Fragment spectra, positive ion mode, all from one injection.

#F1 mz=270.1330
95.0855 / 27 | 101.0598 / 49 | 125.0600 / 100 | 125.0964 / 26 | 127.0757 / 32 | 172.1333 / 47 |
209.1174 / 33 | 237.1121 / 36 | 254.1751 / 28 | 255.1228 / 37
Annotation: Composition C13H20NO5+; not identified further. (p = 0.93). Retention 3.0 min.
Assigned peaks: m/z 95.0855 C7H11+ | m/z 101.0598 C5H9O2+ | m/z 125.0600 C7H9O2+ | m/z 125.0964 C8H13O+ | m/z 127.0757 C7H11O2+ | m/z 172.1333 C9H18NO2+ (loss of C4H2O3) | m/z 209.1174 C12H17O3+ (loss of CH3NO2)

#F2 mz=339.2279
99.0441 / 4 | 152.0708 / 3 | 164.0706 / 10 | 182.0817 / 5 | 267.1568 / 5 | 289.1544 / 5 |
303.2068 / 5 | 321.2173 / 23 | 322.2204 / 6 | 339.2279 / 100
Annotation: Best ion formula, uncertain: C18H31N2O4+. (p = 0.66). Retention 3.0 min.
Assigned peaks: m/z 99.0441 C5H7O2+ | m/z 152.0708 C8H10NO2+ | m/z 164.0706 C9H10NO2+ | m/z 182.0817 C9H12NO3+ | m/z 303.2068 C18H27N2O2+ (loss of 2 H2O) | m/z 321.2173 C18H29N2O3+ (loss of H2O) | m/z 339.2279 C18H31N2O4+ (precursor)

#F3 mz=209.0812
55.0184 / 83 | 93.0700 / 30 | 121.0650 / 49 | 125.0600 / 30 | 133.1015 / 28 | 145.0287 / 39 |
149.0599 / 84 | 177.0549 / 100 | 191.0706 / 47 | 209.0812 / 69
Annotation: Composition C11H13O4+; not identified further. (p = 1.00). Retention 3.0 min.
Assigned peaks: m/z 55.0184 C3H3O+ | m/z 93.0700 C7H9+ | m/z 121.0650 C8H9O+ (loss of C3H4O3) | m/z 125.0600 C7H9O2+ (loss of C4H4O2) | m/z 145.0287 C9H5O2+ (loss of C2H8O2) | m/z 149.0599 C9H9O2+ (loss of C2H4O2) | m/z 177.0549 C10H9O3+ (loss of CH4O) | m/z 191.0706 C11H11O3+ (loss of H2O) | m/z 209.0812 C11H13O4+ (precursor)

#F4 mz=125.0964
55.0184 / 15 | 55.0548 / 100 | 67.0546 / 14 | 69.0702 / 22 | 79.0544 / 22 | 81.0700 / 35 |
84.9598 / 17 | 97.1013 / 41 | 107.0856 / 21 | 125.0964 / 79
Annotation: Composition C8H13O+; not identified further. (p = 1.00). Retention 3.1 min.
Assigned peaks: m/z 55.0184 C3H3O+ (loss of C5H10) | m/z 55.0548 C4H7+ (loss of C4H6O) | m/z 67.0546 C5H7+ (loss of C3H6O) | m/z 69.0702 C5H9+ (loss of C3H4O) | m/z 79.0544 C6H7+ (loss of C2H6O) | m/z 81.0700 C6H9+ (loss of C2H4O) | m/z 97.1013 C7H13+ (loss of CO) | m/z 107.0856 C8H11+ (loss of H2O) | m/z 125.0964 C8H13O+ (precursor)

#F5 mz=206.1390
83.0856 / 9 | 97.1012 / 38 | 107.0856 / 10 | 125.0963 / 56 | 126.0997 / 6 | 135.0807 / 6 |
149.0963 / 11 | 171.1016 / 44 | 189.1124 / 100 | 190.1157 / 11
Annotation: Ion C9H20NO4+, likely [M+NH4]+ of C9H16O4; structure open. (p = 0.98). Retention 3.1 min.
Chance of each structure for C9H16O4 [M+NH4]+: Azelaic acid, O=C(O)CCCCCCCC(=O)O: 0.24 | something else: 0.76
Assigned peaks: m/z 83.0856 C6H11+ | m/z 97.1012 C7H13+ | m/z 107.0856 C8H11+ (loss of CH9NO4) | m/z 125.0963 C8H13O+ (loss of CH7NO3) | m/z 135.0807 C9H11O+ (loss of H9NO3) | m/z 171.1016 C9H15O3+ (loss of H2O + NH3) | m/z 189.1124 C9H17O4+ (loss of NH3)

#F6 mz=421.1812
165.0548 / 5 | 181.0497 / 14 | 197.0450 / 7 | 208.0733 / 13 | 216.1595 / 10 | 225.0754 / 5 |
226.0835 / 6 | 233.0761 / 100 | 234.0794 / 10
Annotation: Unassigned. Retention 3.1 min.

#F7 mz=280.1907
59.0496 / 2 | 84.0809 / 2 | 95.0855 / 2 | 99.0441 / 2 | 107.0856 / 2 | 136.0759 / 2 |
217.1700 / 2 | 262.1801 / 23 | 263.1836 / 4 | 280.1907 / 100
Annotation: Composition C16H26NO3+; not identified further. (p = 0.99). Retention 3.1 min.
Assigned peaks: m/z 59.0496 C3H7O+ | m/z 84.0809 C5H10N+ | m/z 95.0855 C7H11+ | m/z 99.0441 C5H7O2+ | m/z 107.0856 C8H11+ | m/z 136.0759 C8H10NO+ | m/z 262.1801 C16H24NO2+ (loss of H2O) | m/z 280.1907 C16H26NO3+ (precursor)

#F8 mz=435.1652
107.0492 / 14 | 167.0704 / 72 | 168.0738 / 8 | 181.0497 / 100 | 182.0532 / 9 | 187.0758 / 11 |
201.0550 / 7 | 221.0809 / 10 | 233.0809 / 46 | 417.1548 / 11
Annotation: Ion C22H27O9+, likely [M+H]+ of C22H26O9; structure open. Class: Furanoid lignans. (p = 0.97). Retention 3.2 min.
Chance of each structure for C22H26O9 [M+H]+: Ciwujiatone, COc1cc(C(=O)C2COC(c3cc(OC)c(O)c(OC)c3)C2CO)cc(OC)c1O: 0.45 | COc1cc(C2OCC3C2COC3(O)c2cc(OC)c(O)c(OC)c2)cc(OC)c1O (in silico): 0.03 | something else: 0.52
Assigned peaks: m/z 107.0492 C7H7O+ | m/z 167.0704 C9H11O3+ | m/z 181.0497 C9H9O4+ | m/z 187.0758 C12H11O2+ | m/z 201.0550 C12H9O3+ | m/z 221.0809 C12H13O4+ | m/z 233.0809 C13H13O4+ | m/z 417.1548 C22H25O8+ (loss of H2O)

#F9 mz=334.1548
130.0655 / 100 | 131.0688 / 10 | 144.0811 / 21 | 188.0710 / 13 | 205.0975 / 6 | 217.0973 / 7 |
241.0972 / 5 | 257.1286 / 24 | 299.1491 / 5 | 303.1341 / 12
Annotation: Level 3: C20H19N3O2 | [M+H]+ | O=C(O)C(Cc1c[nH]c2ccccc12)NCc1c[nH]c2ccccc12 or isomer. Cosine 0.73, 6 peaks. Retention 3.2 min.
Assigned peaks: m/z 130.0655 C9H8N+ | m/z 144.0811 C10H10N+ | m/z 188.0710 C11H10NO2+ | m/z 205.0975 C11H13N2O2+ | m/z 217.0973 C12H13N2O2+

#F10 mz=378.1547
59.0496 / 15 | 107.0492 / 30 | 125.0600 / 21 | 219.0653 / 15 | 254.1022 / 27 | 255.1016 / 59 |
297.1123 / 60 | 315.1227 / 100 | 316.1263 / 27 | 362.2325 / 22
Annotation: Composition C19H24NO7+; not identified further. (p = 0.96). Retention 3.2 min.
Assigned peaks: m/z 59.0496 C3H7O+ | m/z 107.0492 C7H7O+ | m/z 125.0600 C7H9O2+ | m/z 219.0653 C12H11O4+ | m/z 254.1022 C12H16NO5+ | m/z 255.1016 C16H15O3+ | m/z 297.1123 C18H17O4+ (loss of CH7NO3) | m/z 315.1227 C18H19O5+ (loss of CH5NO2)

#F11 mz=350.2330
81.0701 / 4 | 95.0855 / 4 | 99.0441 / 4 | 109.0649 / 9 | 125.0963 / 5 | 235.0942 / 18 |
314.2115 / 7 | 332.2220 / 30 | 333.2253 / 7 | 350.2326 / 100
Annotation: Composition C20H32NO4+; not identified further. (p = 0.91). Retention 3.3 min.
Assigned peaks: m/z 81.0701 C6H9+ | m/z 95.0855 C7H11+ | m/z 99.0441 C5H7O2+ | m/z 109.0649 C7H9O+ | m/z 125.0963 C8H13O+ | m/z 314.2115 C20H28NO2+ (loss of 2 H2O) | m/z 332.2220 C20H30NO3+ (loss of H2O) | m/z 350.2326 C20H32NO4+ (precursor)

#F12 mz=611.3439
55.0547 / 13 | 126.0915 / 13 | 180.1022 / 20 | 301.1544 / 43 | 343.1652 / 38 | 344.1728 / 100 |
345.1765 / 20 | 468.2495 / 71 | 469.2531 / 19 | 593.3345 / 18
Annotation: Ion C33H47N4O7+, likely [M+H]+ of C33H46N4O7; structure open. Class: Tetrapyrroles and derivatives. (p = 0.96). Retention 3.3 min.
Assigned peaks: m/z 55.0547 C4H7+ | m/z 126.0915 C7H12NO+ | m/z 180.1022 C10H14NO2+ | m/z 301.1544 C17H21N2O3+ | m/z 343.1652 C19H23N2O4+ | m/z 344.1728 C19H24N2O4+• | m/z 468.2495 C26H34N3O5+ | m/z 593.3345 C33H45N4O6+ (loss of H2O)

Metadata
Source: Homo sapiens
Instrument: Q Exactive
Study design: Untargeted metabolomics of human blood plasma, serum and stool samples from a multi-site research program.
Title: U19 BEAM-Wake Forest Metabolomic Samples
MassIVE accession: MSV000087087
